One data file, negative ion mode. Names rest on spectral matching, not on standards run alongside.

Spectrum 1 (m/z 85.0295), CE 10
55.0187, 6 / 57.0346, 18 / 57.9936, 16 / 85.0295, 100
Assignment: C4H5O2-; most likely C4H6O2 as [M-H]-. No structure assigned. RT = 4.5 min.
Possible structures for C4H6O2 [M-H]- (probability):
Methacrylic acid, C=C(C)C(=O)O 16%
Crotonic acid, CC=CC(=O)O 14%
something else 70%

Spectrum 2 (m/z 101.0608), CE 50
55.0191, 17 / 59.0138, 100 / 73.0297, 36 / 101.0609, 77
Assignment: C5H9O2-; most likely C5H10O2 as [M-H]-. No structure assigned. RT = 4.5 min.
Possible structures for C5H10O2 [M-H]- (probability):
Ethyl propionate, CCOC(=O)CC 36%
2-methylbutanoate, CCC(C)C(=O)O 4%
something else 60%

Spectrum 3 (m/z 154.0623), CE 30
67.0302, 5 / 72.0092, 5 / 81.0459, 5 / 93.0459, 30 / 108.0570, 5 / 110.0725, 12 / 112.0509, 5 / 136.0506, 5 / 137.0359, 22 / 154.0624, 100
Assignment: histidine, C6H9N3O2, [M-H]-, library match (level 2). SMILES NC(Cc1cnc[nH]1)C(=O)O. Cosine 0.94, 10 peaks. RT = 4.5 min

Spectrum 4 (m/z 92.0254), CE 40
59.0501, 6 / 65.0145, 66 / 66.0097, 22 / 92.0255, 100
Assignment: C4H2N3-; most likely C4H3N3 as [M-H]-. No structure assigned. RT = 4.5 min

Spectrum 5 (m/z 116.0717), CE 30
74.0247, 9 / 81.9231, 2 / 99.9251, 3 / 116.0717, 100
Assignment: C5H10NO2-; most likely C5H11NO2 as [M-H]-. No structure assigned. RT = 4.5 min

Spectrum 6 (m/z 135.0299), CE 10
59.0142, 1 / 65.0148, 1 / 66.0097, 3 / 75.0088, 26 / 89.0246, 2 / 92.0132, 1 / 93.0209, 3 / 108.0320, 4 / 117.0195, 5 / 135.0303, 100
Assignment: The ion is C4H7O5-. RT = 4.5 min

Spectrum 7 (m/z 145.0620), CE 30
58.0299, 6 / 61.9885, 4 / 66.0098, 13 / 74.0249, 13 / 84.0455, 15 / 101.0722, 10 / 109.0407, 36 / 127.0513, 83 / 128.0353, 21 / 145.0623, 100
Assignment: [M-H]-, C5H10N2O3, NC(=O)CCC(N)C(=O)O, Glutamine [level 2] Alternative with the same formula: Ala-gly (CC(N)C(=O)NCC(=O)O). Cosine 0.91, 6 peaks. RT = 4.5 min

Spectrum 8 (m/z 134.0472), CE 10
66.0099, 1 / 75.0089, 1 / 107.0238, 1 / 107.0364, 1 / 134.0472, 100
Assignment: The ion is C5H4N5-. RT = 4.6 min

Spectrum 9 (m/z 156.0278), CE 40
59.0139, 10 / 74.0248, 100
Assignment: The ion is C4H7NNaO4-. Another ion of the same compound would help confirm this. RT = 4.6 min

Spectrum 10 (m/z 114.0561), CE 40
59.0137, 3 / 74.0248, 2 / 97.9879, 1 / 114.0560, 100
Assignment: The ion is C5H8NO2-. RT = 4.6 min

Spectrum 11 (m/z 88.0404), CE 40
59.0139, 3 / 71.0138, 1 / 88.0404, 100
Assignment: The ion is C3H6NO2-. May be an in-source fragment. RT = 4.6 min

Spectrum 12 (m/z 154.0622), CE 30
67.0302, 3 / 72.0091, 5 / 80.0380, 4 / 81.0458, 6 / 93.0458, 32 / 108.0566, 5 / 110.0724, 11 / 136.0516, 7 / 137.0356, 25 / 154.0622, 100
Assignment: [M-H]-, C6H9N3O2, NC(Cc1cnc[nH]1)C(=O)O, histidine [level 2] No standard was run, so an isomer is possible. RT = 4.6 min

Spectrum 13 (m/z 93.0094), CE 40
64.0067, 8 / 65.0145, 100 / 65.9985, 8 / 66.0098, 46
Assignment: C4HN2O-; most likely C4H2N2O as [M-H]-. No structure assigned. RT = 4.6 min.
Possible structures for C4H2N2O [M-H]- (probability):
2-(hydroxymethylidene)propanedinitrile, N#CC(C#N)=CO 29%
something else 71%

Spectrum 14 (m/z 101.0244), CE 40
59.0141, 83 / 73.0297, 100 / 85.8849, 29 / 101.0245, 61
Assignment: The ion is C4H5O3-. RT = 4.6 min

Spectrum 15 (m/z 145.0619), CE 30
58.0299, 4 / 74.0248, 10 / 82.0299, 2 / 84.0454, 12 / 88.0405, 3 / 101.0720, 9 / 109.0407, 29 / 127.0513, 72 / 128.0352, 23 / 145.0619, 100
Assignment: Glutamine, C5H10N2O3, [M-H]-, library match (level 2). SMILES NC(=O)CCC(N)C(=O)O Ambiguous: Ala-gly (CC(N)C(=O)NCC(=O)O) fits too. RT = 4.6 min

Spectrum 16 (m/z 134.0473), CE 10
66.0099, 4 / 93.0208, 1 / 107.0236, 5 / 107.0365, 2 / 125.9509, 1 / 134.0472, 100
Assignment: The ion is C5H4N5-. RT = 4.6 min

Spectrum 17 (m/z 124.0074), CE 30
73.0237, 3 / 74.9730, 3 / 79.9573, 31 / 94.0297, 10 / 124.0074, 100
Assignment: C2H6NO3S-; most likely C2H7NO3S as [M-H]-. No structure assigned. RT = 4.7 min.
Possible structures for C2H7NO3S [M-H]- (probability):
Taurine, NCCS(=O)(=O)O 49%
N-hydroxyethanesulfonimidic acid, CCS(=O)(O)=NO 4%
dimethylsulfamic acid, CN(C)S(=O)(=O)O 3%
something else 44%

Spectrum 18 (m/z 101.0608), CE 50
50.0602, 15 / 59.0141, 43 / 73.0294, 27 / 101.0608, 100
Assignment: C5H9O2-; most likely C5H10O2 as [M-H]-. No structure assigned. RT = 4.7 min.
Possible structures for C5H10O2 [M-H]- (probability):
2-methylcyclobutane-1,1-diol, CC1CCC1(O)O 28%
2,3-dimethylcyclopropane-1,1-diol, CC1C(C)C1(O)O 5%
something else 67%

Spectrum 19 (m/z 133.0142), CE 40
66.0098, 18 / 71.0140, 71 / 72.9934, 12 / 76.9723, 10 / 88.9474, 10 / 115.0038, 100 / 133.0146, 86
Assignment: The ion is C4H5O5-. RT = 4.7 min

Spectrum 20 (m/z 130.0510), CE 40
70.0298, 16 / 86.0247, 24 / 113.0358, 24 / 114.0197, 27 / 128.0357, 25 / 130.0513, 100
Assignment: The ion is C5H8NO3-. RT = 4.7 min

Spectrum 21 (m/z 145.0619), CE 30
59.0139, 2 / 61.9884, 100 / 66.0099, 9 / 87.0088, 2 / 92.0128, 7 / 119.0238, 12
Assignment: The ion is C5H9N2O3-. RT = 4.7 min

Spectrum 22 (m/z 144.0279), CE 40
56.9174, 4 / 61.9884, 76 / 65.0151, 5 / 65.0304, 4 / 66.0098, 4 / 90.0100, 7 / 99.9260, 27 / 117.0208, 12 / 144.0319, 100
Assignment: Unassigned. RT = 4.7 min

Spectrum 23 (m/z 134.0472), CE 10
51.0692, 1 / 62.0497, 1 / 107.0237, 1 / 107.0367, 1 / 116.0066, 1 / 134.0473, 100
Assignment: The ion is C5H4N5-. RT = 4.7 min

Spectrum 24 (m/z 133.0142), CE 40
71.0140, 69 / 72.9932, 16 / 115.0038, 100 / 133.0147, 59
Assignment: The ion is C4H5O5-. RT = 4.8 min

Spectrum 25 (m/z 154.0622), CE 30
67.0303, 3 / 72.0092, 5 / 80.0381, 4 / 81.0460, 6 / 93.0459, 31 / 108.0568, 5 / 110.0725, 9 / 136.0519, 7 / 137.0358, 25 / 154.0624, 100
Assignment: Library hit: histidine; C6H9N3O2; [M-H]-; NC(Cc1cnc[nH]1)C(=O)O. RT = 4.8 min

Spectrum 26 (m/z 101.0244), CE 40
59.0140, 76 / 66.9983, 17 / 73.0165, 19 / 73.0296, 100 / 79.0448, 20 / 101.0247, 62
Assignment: The ion is C4H5O3-. RT = 4.8 min

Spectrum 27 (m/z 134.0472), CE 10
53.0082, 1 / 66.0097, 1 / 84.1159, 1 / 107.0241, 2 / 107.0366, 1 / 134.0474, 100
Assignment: The ion is C5H4N5-. RT = 4.8 min

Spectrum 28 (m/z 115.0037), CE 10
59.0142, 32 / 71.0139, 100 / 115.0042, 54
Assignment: The ion is C4H3O4-. RT = 4.8 min

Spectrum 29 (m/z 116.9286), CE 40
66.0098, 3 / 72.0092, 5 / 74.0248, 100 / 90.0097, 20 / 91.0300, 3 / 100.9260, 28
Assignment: Unknown. RT = 4.9 min

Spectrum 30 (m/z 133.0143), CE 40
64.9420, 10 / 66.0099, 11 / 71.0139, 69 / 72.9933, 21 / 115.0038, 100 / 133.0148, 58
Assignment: The ion is C4H5O5-. RT = 4.9 min

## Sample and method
MS platform: Thermo Orbitrap Exploris 120
Preparation in this study: Cells extracted with cold 80% methanol, sonicated, dried and reconstituted. HILIC (Z-HILIC) LC with Orbitrap Exploris 120, negative ESI, full scan m/z 70-1050 at 120000 resolution, data-dependent MS2.
Run details: run type: pooled QC; chromatography: HILIC; Atlantis Premier BEH Z-HILIC Column (2.1 × 100 mm, 1.7 μm); material: Tumor cells
Data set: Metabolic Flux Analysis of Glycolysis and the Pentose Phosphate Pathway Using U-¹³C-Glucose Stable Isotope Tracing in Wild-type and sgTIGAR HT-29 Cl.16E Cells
